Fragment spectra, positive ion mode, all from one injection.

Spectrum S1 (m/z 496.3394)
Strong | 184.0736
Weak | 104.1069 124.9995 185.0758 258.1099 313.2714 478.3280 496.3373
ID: lysophosphatidylcholine; LPC 16:0; C24H50NO7P; [M+H]+. Eluted at 7.6 min.
Peak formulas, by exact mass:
  496.3373 = C24H51NO7P+ precursor
  124.9995 = C2H6O4P+
  104.1069 = C5H14NO+

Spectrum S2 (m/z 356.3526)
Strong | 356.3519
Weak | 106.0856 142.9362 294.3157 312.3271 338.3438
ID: The ion is C22H46NO2+. Eluted at 7.7 min.
Peak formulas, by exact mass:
  356.3519 = C22H46NO2+ precursor
  338.3438 = C22H44NO+
  312.3271 = C20H42NO+
  294.3157 = C20H40N+
  106.0856 = C4H12NO2+
Structure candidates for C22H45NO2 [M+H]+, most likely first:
  n-oleyldiethanolamine, CCCCCCCCC=CCCCCCCCCN(CCO)CCO: 12%
  6-(hexadecylamino)hexanoic acid, CCCCCCCCCCCCCCCCNCCCCCC(=O)O: 6%
  none of these: 82%

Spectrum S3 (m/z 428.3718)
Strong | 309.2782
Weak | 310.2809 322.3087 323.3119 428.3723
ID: The ion is C25H50NO4+. Eluted at 7.8 min.
Peak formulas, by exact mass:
  428.3723 = C25H50NO4+ precursor
  322.3087 = C21H40NO+
  309.2782 = C20H37O2+
Structure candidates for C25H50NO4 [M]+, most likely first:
  CCCCCCCCC=CCCCCCCCC(=O)OCC[N+](C)(CCO)CCO: 11%
  CCCCCCCCCCCCCCCC(CC(=O)OCC[N+](C)(C)C)OC(C)=O (in silico): 6%
  none of these: 83%

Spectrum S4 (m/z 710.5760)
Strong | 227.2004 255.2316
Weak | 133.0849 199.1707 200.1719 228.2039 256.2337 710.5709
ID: C38H80NO10+; most likely C38H76O10 as [M+NH4]+. No structure assigned. Eluted at 11.8 min.
Peak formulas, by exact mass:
  710.5709 = C38H80NO10+ precursor
  255.2316 = C16H31O2+
  227.2004 = C14H27O2+
  199.1707 = C12H23O2+
Structure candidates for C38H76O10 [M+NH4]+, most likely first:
  CCCCCCCCCCCC(=O)OCCOCCOCCOCCOCCOCCOCCOCCOCCCCCCCCCC: 21%
  CCCCCCCCCCCCCC(=O)OCCOCCOCCOCCOCCOCCOCCOCCOCCCCCCCC (in silico): 7%
  none of these: 72%

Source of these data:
Organism listed for the study: Homo sapiens
Acquired on: maXis
Health: no asthma
Material: child mattress dust
Dataset: Mattress Dust
Repository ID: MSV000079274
